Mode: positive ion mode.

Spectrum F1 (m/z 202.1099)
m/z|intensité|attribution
161.082|100|C8H9N4+ (loss of C2H3N)
202.109|45|precursor
120.056|16|C6H6N3+ (loss of C4H6N2)
179.093|15|
175.098|6|
162.090|5|
134.071|5|C7H8N3+ (loss of C3H4N2)
79.030|5|C4H3N2+
93.046|4|
121.064|3|
136.087|2|
122.071|2|
148.087|2|
Result: Composition C10H12N5+; not identified further. Estimated probability 0.99. RT 87.1 min.

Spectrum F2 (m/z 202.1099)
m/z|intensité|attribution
161.082|100|C8H9N4+ (loss of C2H3N)
202.109|37|precursor
120.056|15|C6H6N3+ (loss of C4H6N2)
179.093|14|
134.071|4|C7H8N3+ (loss of C3H4N2)
162.090|4|
175.098|4|
79.030|4|
93.045|3|
121.064|2|
Result: Composition C10H12N5+; not identified further. Estimated probability 0.99. RT 87.2 min.

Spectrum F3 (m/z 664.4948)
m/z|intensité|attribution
523.472|100|
95.086|29|C7H11+
109.102|21|C8H13+
57.071|19|C4H9+
97.102|18|C7H13+
81.071|18|C6H9+
83.086|18|C6H11+
71.087|16|C5H11+
123.117|14|C9H15+
85.102|12|C6H13+
69.071|8|C5H9+
137.133|7|C10H17+
111.117|7|C8H15+
67.055|4|C5H7+
55.055|4|C4H7+
65.924|3|
329.075|3|
Result: Fragments are those of a phosphatidylethanolamine. Mass fits PE 30:0, C35H70NO8P, as [M+H]+. Sum composition; the individual chains are not resolved. RT 87.1 min.

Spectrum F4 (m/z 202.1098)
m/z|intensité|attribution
161.082|100|C8H9N4+ (loss of C2H3N)
202.109|40|precursor
120.056|16|C6H6N3+ (loss of C4H6N2)
179.093|13|
79.030|5|C4H3N2+
175.098|5|C9H11N4+ (loss of HCN)
162.090|5|
134.072|4|C7H8N3+ (loss of C3H4N2)
93.046|4|
121.064|3|
95.061|2|
Result: Composition C10H12N5+; not identified further. Estimated probability 0.99. RT 87.2 min.

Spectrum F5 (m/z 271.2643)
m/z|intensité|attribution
271.263|100|precursor
57.071|40|C4H9+
103.076|31|C5H11O2+
71.087|30|C5H11+
69.071|21|C5H9+
117.092|19|C6H13O2+
83.086|10|C6H11+
55.055|10|C4H7+
85.102|8|C6H13+
121.102|6|C9H13+
97.102|5|C7H13+
149.083|5|
95.087|5|C7H11+
107.086|5|C8H11+
111.081|5|C7H11O+
122.072|4|
81.071|4|C6H9+
97.066|4|C6H9O+
75.884|4|
121.066|4|
Result: Likely formula C17H34O2 ([M+H]+, ion C17H35O2+). Class: Fatty Acyls. Estimated probability 0.96. RT 87.2 min.
Structure candidates for C17H34O2 [M+H]+, most likely first: Methyl hexadecanoate, CCCCCCCCCCCCCCCC(=O)OC: 37%; something else: 63%

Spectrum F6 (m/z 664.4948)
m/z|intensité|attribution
523.473|100|
95.086|38|C7H11+
81.071|26|C6H9+
109.102|21|C8H13+
83.086|21|C6H11+
71.086|18|C5H11+
97.102|18|C7H13+
57.071|10|C4H9+
137.133|8|C10H17+
69.071|8|C5H9+
85.102|8|C6H13+
123.117|7|C9H15+
587.989|6|
521.984|5|
472.569|5|
336.917|5|
567.262|5|
350.779|5|
222.034|4|C10H9NO3P+
66.957|4|
56.045|4|
Result: Lipid: PE 30:0 (C35H70NO8P, [M+H]+). Only the total of carbons and double bonds is known. RT 87.2 min.

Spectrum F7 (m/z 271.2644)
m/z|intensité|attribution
271.263|100|precursor
57.071|45|C4H9+
103.076|37|C5H11O2+
71.086|33|C5H11+
69.071|27|C5H9+
117.092|21|C6H13O2+
83.087|13|C6H11+
107.086|9|C8H11+
121.065|8|
95.086|8|C7H11+
89.060|8|
97.065|7|C6H9O+
85.102|7|C6H13+
81.071|7|C6H9+
202.110|7|
55.055|6|C4H7+
97.102|6|C7H13+
115.952|6|
135.117|6|C10H15+
71.050|5|C4H7O+
82.933|5|
Result: Likely formula C17H34O2 ([M+H]+, ion C17H35O2+). Class: Fatty Acyls. Estimated probability 0.95. RT 87.1 min.
Structure candidates for C17H34O2 [M+H]+, most likely first: Methyl hexadecanoate, CCCCCCCCCCCCCCCC(=O)OC: 37%; something else: 63%

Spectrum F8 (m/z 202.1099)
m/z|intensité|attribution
161.082|100|C8H9N4+ (loss of C2H3N)
202.109|36|precursor
120.056|14|C6H6N3+ (loss of C4H6N2)
179.093|14|
134.071|5|C7H8N3+ (loss of C3H4N2)
175.098|4|C9H11N4+ (loss of HCN)
79.030|4|C4H3N2+
162.090|4|
93.045|3|
121.064|3|
136.087|2|
Result: Composition C10H12N5+; not identified further. Estimated probability 0.99. RT 87.1 min.

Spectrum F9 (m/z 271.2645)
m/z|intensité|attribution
271.263|100|precursor
57.071|43|C4H9+
103.076|39|C5H11O2+
83.086|23|C6H11+
85.102|20|C6H13+
71.087|17|C5H11+
117.092|17|C6H13O2+
55.055|10|C4H7+
97.102|9|C7H13+
69.071|7|C5H9+
121.066|6|
125.097|6|C8H13O+
89.060|5|
100.922|5|
81.071|5|C6H9+
263.012|5|
73.066|5|C4H9O+
229.142|5|
149.133|5|C11H17+
63.899|4|
109.101|4|C8H13+
Result: Likely formula C17H34O2 ([M+H]+, ion C17H35O2+). Class: Fatty Acyls. Estimated probability 0.95. RT 87.1 min.
Structure candidates for C17H34O2 [M+H]+, most likely first: Methyl hexadecanoate, CCCCCCCCCCCCCCCC(=O)OC: 37%; something else: 63%

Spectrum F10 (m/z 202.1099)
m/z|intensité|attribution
161.082|100|C8H9N4+ (loss of C2H3N)
202.109|37|precursor
120.056|15|C6H6N3+ (loss of C4H6N2)
179.093|14|
175.098|4|C9H11N4+ (loss of HCN)
79.030|4|C4H3N2+
162.090|4|
93.045|4|
134.071|4|
136.087|3|
121.064|2|
Result: Composition C10H12N5+; not identified further. Estimated probability 0.99. RT 87.1 min.

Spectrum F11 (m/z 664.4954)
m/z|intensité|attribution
523.473|100|
71.087|29|C5H11+
57.071|26|C4H9+
81.071|25|C6H9+
95.086|24|C7H11+
109.102|21|C8H13+
111.118|20|C8H15+
83.087|20|C6H11+
123.117|18|C9H15+
85.102|18|C6H13+
97.102|11|C7H13+
137.133|8|C10H17+
69.071|7|C5H9+
254.905|6|
511.283|6|
575.726|5|
Result: Fragments are those of a phosphatidylethanolamine. Mass fits PE 30:0, C35H70NO8P, as [M+H]+. Sum composition; the individual chains are not resolved. RT 87.1 min.

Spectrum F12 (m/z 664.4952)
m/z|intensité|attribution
523.473|100|
95.086|23|C7H11+
109.102|22|C8H13+
57.071|20|C4H9+
81.071|20|C6H9+
71.086|19|C5H11+
85.102|16|C6H13+
83.086|10|C6H11+
69.071|10|C5H9+
97.102|8|C7H13+
137.133|8|C10H17+
111.118|8|C8H15+
123.117|5|C9H15+
223.100|4|
142.001|4|
142.013|4|
82.944|4|
Result: Level 3: PE 30:0 | C35H70NO8P | [M+H]+. RT 87.2 min.

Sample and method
Source: Streptomyces coelicolor
Mass spectrometer: Diones UltiMate 3000
Preparation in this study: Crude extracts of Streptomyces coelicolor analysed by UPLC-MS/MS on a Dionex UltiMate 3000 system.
Title: Streptomyces data August 2019
